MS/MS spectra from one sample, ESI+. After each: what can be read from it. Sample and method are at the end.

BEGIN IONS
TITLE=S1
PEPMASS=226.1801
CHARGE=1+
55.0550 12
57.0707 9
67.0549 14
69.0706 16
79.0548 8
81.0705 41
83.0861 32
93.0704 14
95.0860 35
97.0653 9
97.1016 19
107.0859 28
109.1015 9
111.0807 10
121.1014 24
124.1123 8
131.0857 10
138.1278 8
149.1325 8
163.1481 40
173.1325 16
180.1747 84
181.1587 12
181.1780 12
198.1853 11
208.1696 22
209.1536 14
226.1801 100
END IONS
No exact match. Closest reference: FA 13:1;O2 ([M+H-H2O]+ 227.1642), shifted by -0.9840 (+HN -O). Ion formula C13H24NO2+. Suggests O replaced by NH (such as acid to amide). Treat the relationship as a lead only. Retention 3.8 min.
Peak assignments: 226.1801: C13H24NO2+ precursor; 181.1587: C12H21O+; 180.1747: C12H22N+; 163.1481: C12H19+; 138.1278: C9H16N+; 124.1123: C8H14N+; 111.0807: C7H11O+; 109.1015: C8H13+; 107.0859: C8H11+; 97.1016: C7H13+; 97.0653: C6H9O+; 95.0860: C7H11+; 93.0704: C7H9+; 83.0861: C6H11+; 81.0705: C6H9+; 79.0548: C6H7+; 69.0706: C5H9+; 67.0549: C5H7+; 57.0707: C4H9+; 55.0550: C4H7+

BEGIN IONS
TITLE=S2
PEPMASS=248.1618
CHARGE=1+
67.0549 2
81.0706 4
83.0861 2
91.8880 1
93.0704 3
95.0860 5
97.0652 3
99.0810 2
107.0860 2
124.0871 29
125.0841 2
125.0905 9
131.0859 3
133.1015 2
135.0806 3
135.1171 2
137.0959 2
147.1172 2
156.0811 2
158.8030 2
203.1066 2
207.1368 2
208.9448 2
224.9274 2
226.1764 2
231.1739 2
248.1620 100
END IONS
Ion formula C13H23NNaO2+; adduct and structure open. This ion alone may not settle the call. Confidence 0.97. Retention 3.9 min.
Peak assignments: 248.1620: C13H23NNaO2+ precursor; 207.1368: C11H20NaO2+; 147.1172: C11H15+; 137.0959: C9H13O+; 135.1171: C10H15+; 135.0806: C9H11O+; 133.1015: C10H13+; 131.0859: C10H11+; 107.0860: C8H11+; 99.0810: C6H11O+; 97.0652: C6H9O+; 95.0860: C7H11+; 93.0704: C7H9+; 83.0861: C6H11+; 81.0706: C6H9+; 67.0549: C5H7+

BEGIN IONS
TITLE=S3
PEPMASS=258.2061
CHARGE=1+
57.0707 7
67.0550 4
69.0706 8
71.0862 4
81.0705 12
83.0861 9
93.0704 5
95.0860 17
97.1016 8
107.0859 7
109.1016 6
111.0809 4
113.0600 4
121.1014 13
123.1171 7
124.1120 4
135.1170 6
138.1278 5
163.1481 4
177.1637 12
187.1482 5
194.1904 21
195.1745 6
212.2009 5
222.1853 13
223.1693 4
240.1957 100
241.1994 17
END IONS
Ion C14H28NO3+, likely [M+H]+ of C14H27NO3; structure open. Class: Fatty Acyls. Confidence 0.98. Retention 4.1 min.
Ranked candidates for C14H27NO3 [M+H]+: 14-amino-14-oxotetradecanoic acid, NC(=O)CCCCCCCCCCCCC(=O)O (in silico): 0.16; something else: 0.84
Peak assignments: 240.1957: C14H26NO2+; 222.1853: C14H24NO+; 212.2009: C13H26NO+; 195.1745: C13H23O+; 194.1904: C13H24N+; 187.1482: C14H19+; 177.1637: C13H21+; 138.1278: C9H16N+; 135.1170: C10H15+; 124.1120: C8H14N+; 123.1171: C9H15+; 109.1016: C8H13+; 107.0859: C8H11+; 97.1016: C7H13+; 95.0860: C7H11+; 93.0704: C7H9+; 83.0861: C6H11+; 81.0705: C6H9+; 71.0862: C5H11+; 69.0706: C5H9+; 67.0550: C5H7+; 57.0707: C4H9+

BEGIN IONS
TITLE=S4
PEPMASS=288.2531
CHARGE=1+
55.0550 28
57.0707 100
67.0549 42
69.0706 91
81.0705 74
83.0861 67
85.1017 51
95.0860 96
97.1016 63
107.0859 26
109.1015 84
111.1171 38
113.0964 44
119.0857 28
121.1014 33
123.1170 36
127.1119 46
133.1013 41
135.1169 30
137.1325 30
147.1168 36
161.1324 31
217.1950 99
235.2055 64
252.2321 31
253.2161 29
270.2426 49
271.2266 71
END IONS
Ion formula C16H34NO3+; adduct and structure open. Confidence 1.00. Retention 4.1 min.
Peak assignments: 271.2266: C16H31O3+; 270.2426: C16H32NO2+; 253.2161: C16H29O2+; 252.2321: C16H30NO+; 235.2055: C16H27O+; 217.1950: C16H25+; 147.1168: C11H15+; 137.1325: C10H17+; 135.1169: C10H15+; 133.1013: C10H13+; 127.1119: C8H15O+; 123.1170: C9H15+; 119.0857: C9H11+; 113.0964: C7H13O+; 111.1171: C8H15+; 109.1015: C8H13+; 107.0859: C8H11+; 97.1016: C7H13+; 95.0860: C7H11+; 85.1017: C6H13+; 83.0861: C6H11+; 81.0705: C6H9+; 69.0706: C5H9+; 67.0549: C5H7+; 57.0707: C4H9+; 55.0550: C4H7+

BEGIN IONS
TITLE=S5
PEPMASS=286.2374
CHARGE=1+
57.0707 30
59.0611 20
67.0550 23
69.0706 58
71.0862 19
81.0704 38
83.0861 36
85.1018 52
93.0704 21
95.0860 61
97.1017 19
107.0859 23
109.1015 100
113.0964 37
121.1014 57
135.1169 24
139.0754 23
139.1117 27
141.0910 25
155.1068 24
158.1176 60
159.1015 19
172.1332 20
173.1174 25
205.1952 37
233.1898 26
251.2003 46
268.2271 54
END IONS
Ion formula C16H32NO3+; adduct and structure open. Confidence 1.00. Retention 4.1 min.
Peak assignments: 268.2271: C16H30NO2+; 251.2003: C16H27O2+; 233.1898: C16H25O+; 205.1952: C15H25+; 173.1174: C9H17O3+; 172.1332: C9H18NO2+; 159.1015: C8H15O3+; 158.1176: C8H16NO2+; 155.1068: C9H15O2+; 141.0910: C8H13O2+; 139.1117: C9H15O+; 139.0754: C8H11O2+; 135.1169: C10H15+; 113.0964: C7H13O+; 109.1015: C8H13+; 107.0859: C8H11+; 97.1017: C7H13+; 95.0860: C7H11+; 93.0704: C7H9+; 85.1018: C6H13+; 83.0861: C6H11+; 81.0704: C6H9+; 71.0862: C5H11+; 69.0706: C5H9+; 67.0550: C5H7+; 57.0707: C4H9+

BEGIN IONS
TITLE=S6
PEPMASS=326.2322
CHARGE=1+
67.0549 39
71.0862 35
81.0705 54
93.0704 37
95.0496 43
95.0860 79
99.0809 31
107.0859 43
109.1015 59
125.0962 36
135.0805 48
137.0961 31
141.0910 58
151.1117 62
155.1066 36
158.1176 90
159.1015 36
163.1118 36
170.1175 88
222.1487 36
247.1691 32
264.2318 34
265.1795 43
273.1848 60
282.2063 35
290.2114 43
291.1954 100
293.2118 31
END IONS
Ion formula C18H32NO4+; adduct and structure open. Confidence 0.99. Retention 4.2 min.
Peak assignments: 291.1954: C18H27O3+; 290.2114: C18H28NO2+; 282.2063: C16H28NO3+; 273.1848: C18H25O2+; 247.1691: C16H23O2+; 222.1487: C13H20NO2+; 170.1175: C9H16NO2+; 163.1118: C11H15O+; 159.1015: C8H15O3+; 158.1176: C8H16NO2+; 155.1066: C9H15O2+; 151.1117: C10H15O+; 141.0910: C8H13O2+; 137.0961: C9H13O+; 135.0805: C9H11O+; 125.0962: C8H13O+; 109.1015: C8H13+; 107.0859: C8H11+; 99.0809: C6H11O+; 95.0860: C7H11+; 95.0496: C6H7O+; 93.0704: C7H9+; 81.0705: C6H9+; 71.0862: C5H11+; 67.0549: C5H7+

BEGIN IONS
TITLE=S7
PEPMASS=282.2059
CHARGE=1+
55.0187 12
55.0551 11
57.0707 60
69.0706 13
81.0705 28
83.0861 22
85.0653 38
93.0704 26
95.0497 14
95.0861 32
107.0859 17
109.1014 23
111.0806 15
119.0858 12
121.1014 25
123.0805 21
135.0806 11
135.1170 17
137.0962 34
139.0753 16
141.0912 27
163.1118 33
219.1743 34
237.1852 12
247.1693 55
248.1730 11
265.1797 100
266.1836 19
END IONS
Ion formula C16H28NO3+; adduct and structure open. Confidence 0.99. Retention 4.2 min.
Peak assignments: 265.1797: C16H25O3+; 247.1693: C16H23O2+; 237.1852: C15H25O2+; 219.1743: C15H23O+; 163.1118: C11H15O+; 141.0912: C8H13O2+; 139.0753: C8H11O2+; 137.0962: C9H13O+; 135.1170: C10H15+; 135.0806: C9H11O+; 123.0805: C8H11O+; 119.0858: C9H11+; 111.0806: C7H11O+; 109.1014: C8H13+; 107.0859: C8H11+; 95.0861: C7H11+; 95.0497: C6H7O+; 93.0704: C7H9+; 85.0653: C5H9O+; 83.0861: C6H11+; 81.0705: C6H9+; 69.0706: C5H9+; 57.0707: C4H9+; 55.0551: C4H7+; 55.0187: C3H3O+

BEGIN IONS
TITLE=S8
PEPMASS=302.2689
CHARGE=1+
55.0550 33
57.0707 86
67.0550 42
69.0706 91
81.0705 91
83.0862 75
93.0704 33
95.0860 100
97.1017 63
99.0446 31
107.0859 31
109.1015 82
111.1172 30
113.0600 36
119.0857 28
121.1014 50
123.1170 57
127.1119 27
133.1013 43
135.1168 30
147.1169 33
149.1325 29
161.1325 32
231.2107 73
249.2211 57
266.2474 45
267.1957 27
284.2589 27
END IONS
Ion formula C17H36NO3+; adduct and structure open. Confidence 0.98. Retention 4.3 min.
Peak assignments: 284.2589: C17H34NO2+; 231.2107: C17H27+; 161.1325: C12H17+; 149.1325: C11H17+; 147.1169: C11H15+; 135.1168: C10H15+; 133.1013: C10H13+; 127.1119: C8H15O+; 123.1170: C9H15+; 119.0857: C9H11+; 113.0600: C6H9O2+; 111.1172: C8H15+; 109.1015: C8H13+; 107.0859: C8H11+; 99.0446: C5H7O2+; 97.1017: C7H13+; 95.0860: C7H11+; 93.0704: C7H9+; 83.0862: C6H11+; 81.0705: C6H9+; 69.0706: C5H9+; 67.0550: C5H7+; 57.0707: C4H9+; 55.0550: C4H7+

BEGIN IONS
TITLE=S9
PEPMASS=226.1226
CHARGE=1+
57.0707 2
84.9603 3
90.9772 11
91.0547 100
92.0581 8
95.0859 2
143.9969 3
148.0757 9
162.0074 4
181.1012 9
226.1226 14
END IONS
Ion formula C15H16NO+; adduct and structure open. Confidence 1.00. Retention 4.4 min.
Peak assignments: 226.1226: C15H16NO+ precursor; 181.1012: C14H13+; 148.0757: C9H10NO+; 91.0547: C7H7+

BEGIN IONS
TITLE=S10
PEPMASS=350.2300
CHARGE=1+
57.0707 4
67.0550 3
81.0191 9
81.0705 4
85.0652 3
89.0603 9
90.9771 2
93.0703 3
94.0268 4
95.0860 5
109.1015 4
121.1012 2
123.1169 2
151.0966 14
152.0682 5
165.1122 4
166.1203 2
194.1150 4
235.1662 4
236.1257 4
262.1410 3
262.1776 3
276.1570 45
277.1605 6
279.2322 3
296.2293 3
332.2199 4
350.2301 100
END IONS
Ion C18H33NNaO4+, likely [M+Na]+ of C18H33NO4; structure open. Confidence 0.93. Retention 4.4 min.
Ranked candidates for C18H33NO4 [M+Na]+: 10-nitrooleic acid, CCCCCCCCC(=CCCCCCCCC(=O)O)[N+](=O)[O-]: 0.08; 9-nitrooctadecenoic acid, CCCCCCCCC=C(CCCCCCCC(=O)O)[N+](=O)[O-]: 0.07; something else: 0.85
Peak assignments: 350.2301: C18H33NNaO4+ precursor; 332.2199: C18H31NNaO3+; 279.2322: C18H31O2+; 276.1570: C14H23NNaO3+; 262.1776: C14H25NNaO2+; 236.1257: C11H19NNaO3+; 194.1150: C9H17NNaO2+; 166.1203: C8H17NNaO+; 165.1122: C7H17O4+; 152.0682: C6H11NNaO2+; 151.0966: C6H15O4+; 123.1169: C9H15+; 109.1015: C8H13+; 95.0860: C7H11+; 94.0268: C3H5NNaO+; 93.0703: C7H9+; 85.0652: C5H9O+; 81.0705: C6H9+; 81.0191: CH5O4+; 67.0550: C5H7+; 57.0707: C4H9+

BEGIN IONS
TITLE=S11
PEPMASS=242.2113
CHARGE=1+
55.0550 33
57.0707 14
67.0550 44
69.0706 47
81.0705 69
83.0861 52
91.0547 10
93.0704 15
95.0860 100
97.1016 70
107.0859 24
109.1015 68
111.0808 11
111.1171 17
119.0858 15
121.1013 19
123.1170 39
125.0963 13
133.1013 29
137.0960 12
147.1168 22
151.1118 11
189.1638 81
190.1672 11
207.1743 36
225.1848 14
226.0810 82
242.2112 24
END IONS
Ion formula C14H28NO2+; adduct and structure open. Confidence 1.00. Retention 4.4 min.
Peak assignments: 242.2112: C14H28NO2+ precursor; 225.1848: C14H25O2+; 207.1743: C14H23O+; 189.1638: C14H21+; 147.1168: C11H15+; 133.1013: C10H13+; 125.0963: C8H13O+; 123.1170: C9H15+; 119.0858: C9H11+; 111.1171: C8H15+; 111.0808: C7H11O+; 109.1015: C8H13+; 107.0859: C8H11+; 97.1016: C7H13+; 95.0860: C7H11+; 93.0704: C7H9+; 91.0547: C7H7+; 83.0861: C6H11+; 81.0705: C6H9+; 69.0706: C5H9+; 67.0550: C5H7+; 57.0707: C4H9+; 55.0550: C4H7+

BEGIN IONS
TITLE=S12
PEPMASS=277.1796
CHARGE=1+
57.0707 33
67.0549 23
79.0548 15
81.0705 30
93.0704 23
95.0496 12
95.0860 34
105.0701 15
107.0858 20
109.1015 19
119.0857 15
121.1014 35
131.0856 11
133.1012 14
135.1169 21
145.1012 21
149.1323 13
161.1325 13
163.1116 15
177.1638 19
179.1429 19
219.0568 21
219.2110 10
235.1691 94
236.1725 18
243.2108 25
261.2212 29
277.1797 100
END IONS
Ion formula C17H25O3+; adduct and structure open. Confidence 0.99. Retention 4.5 min.
Peak assignments: 277.1797: C17H25O3+ precursor; 235.1691: C15H23O2+; 179.1429: C12H19O+; 177.1638: C13H21+; 163.1116: C11H15O+; 161.1325: C12H17+; 149.1323: C11H17+; 145.1012: C11H13+; 135.1169: C10H15+; 133.1012: C10H13+; 131.0856: C10H11+; 119.0857: C9H11+; 109.1015: C8H13+; 107.0858: C8H11+; 105.0701: C8H9+; 95.0860: C7H11+; 95.0496: C6H7O+; 93.0704: C7H9+; 81.0705: C6H9+; 79.0548: C6H7+; 67.0549: C5H7+; 57.0707: C4H9+

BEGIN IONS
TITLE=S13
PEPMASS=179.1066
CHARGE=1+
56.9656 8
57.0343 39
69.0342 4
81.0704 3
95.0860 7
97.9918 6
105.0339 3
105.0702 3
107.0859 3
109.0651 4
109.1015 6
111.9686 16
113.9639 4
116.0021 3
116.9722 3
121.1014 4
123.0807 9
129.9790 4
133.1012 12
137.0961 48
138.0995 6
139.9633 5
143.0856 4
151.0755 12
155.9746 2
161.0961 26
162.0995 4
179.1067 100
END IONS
Ion C11H15O2+, likely [M+H]+ of C11H14O2; structure open. Confidence 0.94. Retention 4.5 min.
Peak assignments: 179.1067: C11H15O2+ precursor; 161.0961: C11H13O+; 151.0755: C9H11O2+; 143.0856: C11H11+; 137.0961: C9H13O+; 133.1012: C10H13+; 123.0807: C8H11O+; 109.1015: C8H13+; 109.0651: C7H9O+; 107.0859: C8H11+; 105.0702: C8H9+; 105.0339: C7H5O+; 95.0860: C7H11+; 81.0704: C6H9+; 69.0342: C4H5O+; 57.0343: C3H5O+

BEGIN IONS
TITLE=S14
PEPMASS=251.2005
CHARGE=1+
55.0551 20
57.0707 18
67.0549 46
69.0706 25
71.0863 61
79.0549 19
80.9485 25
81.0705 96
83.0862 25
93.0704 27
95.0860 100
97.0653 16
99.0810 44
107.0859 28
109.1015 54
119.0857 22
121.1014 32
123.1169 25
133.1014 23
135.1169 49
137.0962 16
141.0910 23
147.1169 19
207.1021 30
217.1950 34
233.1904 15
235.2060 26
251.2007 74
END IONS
Ion formula C16H27O2+; adduct and structure open. Confidence 1.00. Retention 4.7 min.
Peak assignments: 251.2007: C16H27O2+ precursor; 233.1904: C16H25O+; 147.1169: C11H15+; 141.0910: C8H13O2+; 137.0962: C9H13O+; 135.1169: C10H15+; 133.1014: C10H13+; 123.1169: C9H15+; 119.0857: C9H11+; 109.1015: C8H13+; 107.0859: C8H11+; 99.0810: C6H11O+; 97.0653: C6H9O+; 95.0860: C7H11+; 93.0704: C7H9+; 83.0862: C6H11+; 81.0705: C6H9+; 79.0549: C6H7+; 71.0863: C5H11+; 69.0706: C5H9+; 67.0549: C5H7+; 57.0707: C4H9+; 55.0551: C4H7+

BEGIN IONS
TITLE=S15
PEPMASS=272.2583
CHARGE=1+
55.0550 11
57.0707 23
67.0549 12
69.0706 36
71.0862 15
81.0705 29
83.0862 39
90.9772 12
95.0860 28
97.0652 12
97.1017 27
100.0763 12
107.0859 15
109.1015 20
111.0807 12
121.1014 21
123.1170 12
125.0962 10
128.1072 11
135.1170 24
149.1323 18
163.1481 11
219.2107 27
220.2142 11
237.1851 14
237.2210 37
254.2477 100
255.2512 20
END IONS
Ion formula C16H34NO2+; adduct and structure open. Confidence 1.00. Retention 4.7 min.
Peak assignments: 254.2477: C16H32NO+; 219.2107: C16H27+; 149.1323: C11H17+; 135.1170: C10H15+; 125.0962: C8H13O+; 123.1170: C9H15+; 111.0807: C7H11O+; 109.1015: C8H13+; 107.0859: C8H11+; 97.1017: C7H13+; 97.0652: C6H9O+; 95.0860: C7H11+; 83.0862: C6H11+; 81.0705: C6H9+; 71.0862: C5H11+; 69.0706: C5H9+; 67.0549: C5H7+; 57.0707: C4H9+; 55.0550: C4H7+

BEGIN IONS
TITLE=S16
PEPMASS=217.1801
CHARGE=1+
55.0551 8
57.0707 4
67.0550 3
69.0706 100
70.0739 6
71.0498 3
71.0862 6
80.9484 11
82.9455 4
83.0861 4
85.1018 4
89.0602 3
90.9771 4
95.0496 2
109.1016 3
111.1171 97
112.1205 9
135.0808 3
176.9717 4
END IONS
Ion C12H25O3+, likely [M+H]+ of C12H24O3; structure open. Confidence 0.95. Retention 4.8 min.
Ranked candidates for C12H24O3 [M+H]+: CC(C)C(=O)OCC(C)(C)C(O)C(C)C: 0.19; (1-hydroxy-2,2,4-trimethylpentan-3-yl) 2-methylpropanoate, CC(C)C(=O)OC(C(C)C)C(C)(C)CO: 0.05; something else: 0.76
Peak assignments: 111.1171: C8H15+; 83.0861: C6H11+; 71.0862: C5H11+; 69.0706: C5H9+; 57.0707: C4H9+; 55.0551: C4H7+

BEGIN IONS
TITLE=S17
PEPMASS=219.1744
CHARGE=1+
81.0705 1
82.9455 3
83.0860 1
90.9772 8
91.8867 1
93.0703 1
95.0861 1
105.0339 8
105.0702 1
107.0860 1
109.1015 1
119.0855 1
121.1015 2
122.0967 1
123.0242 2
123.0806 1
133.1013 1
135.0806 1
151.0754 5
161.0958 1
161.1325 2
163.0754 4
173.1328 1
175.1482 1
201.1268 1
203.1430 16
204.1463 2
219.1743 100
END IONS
Ion formula C15H23O+; adduct and structure open. Confidence 1.00. Retention 4.9 min.
Peak assignments: 219.1743: C15H23O+ precursor; 203.1430: C14H19O+; 175.1482: C13H19+; 173.1328: C13H17+; 161.1325: C12H17+; 161.0958: C11H13O+; 135.0806: C9H11O+; 133.1013: C10H13+; 123.0806: C8H11O+; 119.0855: C9H11+; 109.1015: C8H13+; 107.0860: C8H11+; 105.0702: C8H9+; 105.0339: C7H5O+; 95.0861: C7H11+; 93.0703: C7H9+; 83.0860: C6H11+; 81.0705: C6H9+

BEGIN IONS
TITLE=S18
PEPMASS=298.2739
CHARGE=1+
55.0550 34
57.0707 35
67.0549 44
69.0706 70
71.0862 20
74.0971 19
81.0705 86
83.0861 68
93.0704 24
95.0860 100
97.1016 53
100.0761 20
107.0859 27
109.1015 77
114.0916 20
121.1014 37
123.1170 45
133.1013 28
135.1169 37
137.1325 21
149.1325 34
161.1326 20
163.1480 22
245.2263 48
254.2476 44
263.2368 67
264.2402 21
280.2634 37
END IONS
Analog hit: FA 18:2 | [M+H]+ | delta +17.0265 | +H3N. That gives C18H36NO2+. Likely change: ammonia added, most simply the ammonium adduct of the same compound. The link is tentative. Retention 4.9 min.
Peak assignments: 280.2634: C18H34NO+; 263.2368: C18H31O+; 245.2263: C18H29+; 163.1480: C12H19+; 161.1326: C12H17+; 149.1325: C11H17+; 137.1325: C10H17+; 135.1169: C10H15+; 133.1013: C10H13+; 123.1170: C9H15+; 114.0916: C6H12NO+; 109.1015: C8H13+; 107.0859: C8H11+; 97.1016: C7H13+; 95.0860: C7H11+; 93.0704: C7H9+; 83.0861: C6H11+; 81.0705: C6H9+; 74.0971: C4H12N+; 71.0862: C5H11+; 69.0706: C5H9+; 67.0549: C5H7+; 57.0707: C4H9+

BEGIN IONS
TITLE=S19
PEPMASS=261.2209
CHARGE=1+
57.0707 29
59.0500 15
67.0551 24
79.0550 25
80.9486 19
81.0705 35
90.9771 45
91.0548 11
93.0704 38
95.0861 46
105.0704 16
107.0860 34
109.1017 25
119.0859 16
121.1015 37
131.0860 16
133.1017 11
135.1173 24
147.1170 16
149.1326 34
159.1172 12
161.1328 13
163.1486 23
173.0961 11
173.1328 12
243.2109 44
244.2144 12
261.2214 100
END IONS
Ion formula C18H29O+; adduct and structure open. Confidence 1.00. Retention 4.9 min.
Peak assignments: 261.2214: C18H29O+ precursor; 243.2109: C18H27+; 173.1328: C13H17+; 163.1486: C12H19+; 161.1328: C12H17+; 159.1172: C12H15+; 149.1326: C11H17+; 147.1170: C11H15+; 135.1173: C10H15+; 133.1017: C10H13+; 131.0860: C10H11+; 119.0859: C9H11+; 109.1017: C8H13+; 107.0860: C8H11+; 105.0704: C8H9+; 95.0861: C7H11+; 93.0704: C7H9+; 91.0548: C7H7+; 81.0705: C6H9+; 79.0550: C6H7+; 67.0551: C5H7+; 59.0500: C3H7O+; 57.0707: C4H9+

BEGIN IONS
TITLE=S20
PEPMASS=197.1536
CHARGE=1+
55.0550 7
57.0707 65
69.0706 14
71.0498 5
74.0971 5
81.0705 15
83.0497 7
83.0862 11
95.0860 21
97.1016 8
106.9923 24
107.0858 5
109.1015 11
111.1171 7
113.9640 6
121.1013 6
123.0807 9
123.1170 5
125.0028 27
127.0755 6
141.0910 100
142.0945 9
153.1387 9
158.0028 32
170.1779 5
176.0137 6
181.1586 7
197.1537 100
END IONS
Ion C12H21O2+, likely [M+H]+ of C12H20O2; structure open. Confidence 0.94. Retention 5.0 min.
Peak assignments: 197.1537: C12H21O2+ precursor; 141.0910: C8H13O2+; 127.0755: C7H11O2+; 123.1170: C9H15+; 123.0807: C8H11O+; 111.1171: C8H15+; 109.1015: C8H13+; 107.0858: C8H11+; 97.1016: C7H13+; 95.0860: C7H11+; 83.0862: C6H11+; 83.0497: C5H7O+; 81.0705: C6H9+; 71.0498: C4H7O+; 69.0706: C5H9+; 57.0707: C4H9+; 55.0550: C4H7+

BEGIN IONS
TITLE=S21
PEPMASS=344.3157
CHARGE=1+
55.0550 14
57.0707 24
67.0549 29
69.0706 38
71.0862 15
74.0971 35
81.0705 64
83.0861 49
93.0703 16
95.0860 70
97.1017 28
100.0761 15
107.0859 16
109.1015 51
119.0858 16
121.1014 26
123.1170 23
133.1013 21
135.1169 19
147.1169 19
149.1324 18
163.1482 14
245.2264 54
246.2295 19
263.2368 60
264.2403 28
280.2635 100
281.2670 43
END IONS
Ion formula C20H42NO3+; adduct and structure open. Confidence 0.99. Retention 5.0 min.
Peak assignments: 280.2635: C18H34NO+; 263.2368: C18H31O+; 245.2264: C18H29+; 163.1482: C12H19+; 149.1324: C11H17+; 147.1169: C11H15+; 135.1169: C10H15+; 133.1013: C10H13+; 123.1170: C9H15+; 119.0858: C9H11+; 109.1015: C8H13+; 107.0859: C8H11+; 100.0761: C5H10NO+; 97.1017: C7H13+; 95.0860: C7H11+; 93.0703: C7H9+; 83.0861: C6H11+; 81.0705: C6H9+; 74.0971: C4H12N+; 71.0862: C5H11+; 69.0706: C5H9+; 67.0549: C5H7+; 57.0707: C4H9+; 55.0550: C4H7+

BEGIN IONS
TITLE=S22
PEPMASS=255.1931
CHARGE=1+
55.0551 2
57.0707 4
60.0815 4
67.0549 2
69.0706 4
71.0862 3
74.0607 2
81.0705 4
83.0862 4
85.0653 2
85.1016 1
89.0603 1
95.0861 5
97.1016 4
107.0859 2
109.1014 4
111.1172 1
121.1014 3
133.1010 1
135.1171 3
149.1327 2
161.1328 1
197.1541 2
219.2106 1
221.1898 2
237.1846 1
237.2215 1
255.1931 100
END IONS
Ion C13H28NaO3+, likely [M+Na]+ of C13H28O3; structure open. Class: Organooxygen compounds. This ion alone may not settle the call. Confidence 0.93. Retention 5.0 min.
Peak assignments: 255.1931: C13H28NaO3+ precursor; 149.1327: C11H17+; 135.1171: C10H15+; 111.1172: C8H15+; 109.1014: C8H13+; 107.0859: C8H11+; 97.1016: C7H13+; 95.0861: C7H11+; 85.1016: C6H13+; 85.0653: C5H9O+; 83.0862: C6H11+; 81.0705: C6H9+; 71.0862: C5H11+; 69.0706: C5H9+; 67.0549: C5H7+; 57.0707: C4H9+; 55.0551: C4H7+

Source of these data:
Acquired on: Q Exactive
Study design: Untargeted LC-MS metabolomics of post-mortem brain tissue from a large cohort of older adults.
Run type: blank
Project: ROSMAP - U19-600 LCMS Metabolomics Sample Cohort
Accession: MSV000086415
